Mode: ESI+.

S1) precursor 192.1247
**VERY STRONG, above 50% of base peak** 192.1246 [C9H14N5+ precursor], 151.0979 [C7H11N4+ loss of C2H3N], 149.0822 [C7H9N4+ loss of C2H5N], 110.0713 [C5H8N3+ loss of C4H6N2]
**STRONG, 15-50%** 175.0979 [C9H11N4+ loss of NH3], 152.1057 [C7H12N4+•], 150.1027 [C8H12N3+ loss of CH2N2], 150.0855, 148.0869 [C8H10N3+ loss of CH4N2], 136.0871 [C7H10N3+ loss of C2H4N2], 134.0715 [C7H8N3+ loss of C2H6N2], 124.0872 [C6H10N3+ loss of C3H4N2], 123.0915 [C7H11N2+ loss of C2H3N3], 122.0714 [C6H8N3+ loss of C3H6N2], 119.0491, 112.0870 [C5H10N3+ loss of C4H4N2], 111.0917 [C6H11N2+ loss of C3H3N3], 109.0761 [C6H9N2+ loss of C3H5N3], 108.0556 [C5H6N3+ loss of C4H8N2], 97.0760 [C5H9N2+ loss of C4H5N3], 95.0603 [C5H7N2+ loss of C4H7N3], 83.0604 [C4H7N2+], 70.0654 [C4H8N+], 67.0294 [C3H3N2+]
**MEDIUM, 4-15%** 176.1180, 141.0532, 123.0792 [C6H9N3+•], 111.0791, 109.0635 [C5H7N3+•], 107.9668, 107.0605 [C6H7N2+ loss of C3H7N3], 85.0761 [C4H9N2+], 81.0448 [C4H5N2+], 68.0497 [C4H6N+], 59.0608 [C2H7N2+], 56.0500 [C3H6N+]
ID: Composition C9H14N5+; not identified further. Estimated probability 0.93. Retention 7.6 min.

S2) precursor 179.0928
**VERY STRONG, above 50% of base peak** 137.0824 [C6H9N4+ loss of C2H2O]
**STRONG, 15-50%** 179.0928 [C8H11N4O+ precursor], 95.0603 [C5H7N2+ loss of C3H4N2O]
**MEDIUM, 4-15%** 162.1027, 161.0821 [C8H9N4+ loss of H2O], 139.0980, 138.1028, 138.0858, 136.0872 [C7H10N3+ loss of HNCO], 122.0715 [C6H8N3+ loss of C2H3NO], 120.0558 [C6H6N3+ loss of C2H5NO], 112.0869 [C5H10N3+ loss of C3HNO], 110.0713 [C5H8N3+ loss of C3H3NO], 97.0760 [C5H9N2+ loss of C3H2N2O], 96.0556 [C4H6N3+ loss of C4H5NO], 70.0654 [C4H8N+], 68.0497 [C4H6N+]
ID: Composition C8H11N4O+; not identified further. Estimated probability 0.96. Retention 7.6 min.

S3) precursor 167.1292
**VERY STRONG, above 50% of base peak** 125.0823 [C5H9N4+ loss of C3H6]
**MEDIUM, 4-15%** 167.1291 [C8H15N4+ precursor], 150.1026 [C8H12N3+ loss of NH3], 126.0856, 124.0871 [C6H10N3+ loss of C2H5N]
ID: Composition C8H15N4+; not identified further. Estimated probability 1.00. Retention 7.6 min.

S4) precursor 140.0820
**VERY STRONG, above 50% of base peak** 98.0713 [C4H8N3+ loss of C2H2O]
**STRONG, 15-50%** 140.0821 [C6H10N3O+ precursor], 122.0714 [C6H8N3+ loss of H2O], 95.0603 [C5H7N2+ loss of CH3NO]
**MEDIUM, 4-15%** 123.0918, 123.0747, 116.9719, 100.0504 [C3H6N3O+ loss of C3H4], 99.0916, 99.0746, 99.0552 [C4H7N2O+ loss of C2H3N], 97.0761 [C5H9N2+ loss of HNCO], 82.0652 [C5H8N+ loss of CH2N2O], 81.0448 [C4H5N2+ loss of C2H5NO], 71.0606 [C3H7N2+ loss of C3H3NO], 70.0654 [C4H8N+ loss of C2H2N2O], 59.0608 [C2H7N2+ loss of C4H3NO], 58.0656 [C3H8N+ loss of C3H2N2O], 58.0292 [C2H4NO+ loss of C4H6N2], 57.0452 [C2H5N2+ loss of C4H5NO], 56.0499 [C3H6N+ loss of C3H4N2O]
ID: Likely formula C6H9N3O ([M+H]+, ion C6H10N3O+). Estimated probability 0.85. Retention 7.6 min.

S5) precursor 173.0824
**VERY STRONG, above 50% of base peak** 133.0636 [C7H7N3+•], 92.0368 [C5H4N2+•]
**STRONG, 15-50%** 106.0525 [C6H6N2+•], 65.0263 [C4H3N+•]
**MEDIUM, 4-15%** 173.0824 [C9H9N4+ precursor], 147.0792 [C8H9N3+•], 134.0714 [C7H8N3+ loss of C2HN], 132.0558 [C7H6N3+ loss of C2H3N], 111.0553, 100.1120
ID: Composition C9H9N4+; not identified further. May be an in-source fragment. Estimated probability 0.93. Retention 7.7 min.

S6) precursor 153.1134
**VERY STRONG, above 50% of base peak** 153.1136 [C7H13N4+ precursor], 112.0869 [C5H10N3+ loss of C2H3N]
**STRONG, 15-50%** 136.0872 [C7H10N3+ loss of NH3], 111.0917 [C6H11N2+ loss of CH2N2], 111.0791, 110.0713 [C5H8N3+ loss of C2H5N], 109.0761 [C6H9N2+ loss of CH4N2], 95.0603 [C5H7N2+ loss of C2H6N2], 71.0606 [C3H7N2+ loss of C4H6N2], 70.0654 [C4H8N+ loss of C3H5N3]
**MEDIUM, 4-15%** 138.1028, 137.1076, 126.1027 [C6H12N3+ loss of HCN], 124.0870 [C6H10N3+ loss of CH3N], 122.0714 [C6H8N3+ loss of CH5N], 114.1027 [C5H12N3+ loss of C2HN], 113.1073 [C6H13N2+ loss of CN2], 113.0903, 97.0760 [C5H9N2+ loss of C2H4N2], 96.0807 [C6H10N+ loss of CH3N3], 85.0761 [C4H9N2+ loss of C3H4N2], 83.0604 [C4H7N2+ loss of C3H6N2], 72.0811 [C4H10N+ loss of C3H3N3], 69.0450 [C3H5N2+ loss of C4H8N2], 68.0498 [C4H6N+ loss of C3H7N3], 59.0608 [C2H7N2+ loss of C5H6N2], 58.0656 [C3H8N+ loss of C4H5N3], 56.0499 [C3H6N+ loss of C4H7N3]
ID: Composition C7H13N4+; not identified further. Estimated probability 0.99. Retention 7.7 min.

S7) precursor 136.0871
**VERY STRONG, above 50% of base peak** 136.0871 [C7H10N3+ precursor], 95.0603 [C5H7N2+ loss of C2H3N]
**STRONG, 15-50%** 109.0761 [C6H9N2+ loss of HCN], 96.0681, 96.0555 [C4H6N3+ loss of C3H4]
**MEDIUM, 4-15%** 134.0714, 111.0553, 108.0682 [C6H8N2+•], 97.0760 [C5H9N2+ loss of C2HN], 94.0525 [C5H6N2+•], 93.0447 [C5H5N2+ loss of C2H5N], 69.0450 [C3H5N2+ loss of C4H5N], 68.0498 [C4H6N+ loss of C3H4N2], 56.0499 [C3H6N+ loss of C4H4N2], 55.0421, 55.0295 [C2H3N2+ loss of C5H7N], 54.0343 [C3H4N+ loss of C4H6N2]
**WEAK, below 4%** 121.0761, 120.0556 [C6H6N3+ loss of CH4], 110.0794, 110.0712 [C5H8N3+ loss of C2H2], 108.0555 [C5H6N3+ loss of C2H4], 97.0716, 97.0632, 94.0481, 83.0604 [C4H7N2+ loss of C3H3N], 81.0448 [C4H5N2+ loss of C3H5N], 79.0292 [C4H3N2+ loss of C3H7N]
ID: Composition C7H10N3+; not identified further. Estimated probability 0.94. Retention 7.7 min.

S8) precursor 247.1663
**VERY STRONG, above 50% of base peak** 161.0821 [C8H9N4+ loss of C4H10N2], 124.0871 [C6H10N3+]
**STRONG, 15-50%** 220.1193, 179.0928, 137.0824 [C6H9N4+]
**MEDIUM, 4-15%** 247.1663 [C12H19N6+ precursor], 207.0877, 205.1197 [C9H13N6+ loss of C3H6], 202.1089 [C10H12N5+ loss of C2H7N], 165.0773, 125.0907
ID: Composition C12H19N6+; not identified further. Estimated probability 0.97. Retention 7.7 min.

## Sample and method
Organism or sample type: Homo sapiens
MS platform: Q Exactive
Preparation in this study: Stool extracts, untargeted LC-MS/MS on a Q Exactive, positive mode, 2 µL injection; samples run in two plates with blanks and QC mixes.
Sample: material: stool; method: positive mode, Q Exactive; clinical group: schizophrenia
Project: Schizophrenia and aging study
Keywords: Metabolomics, Stool, LC/MS
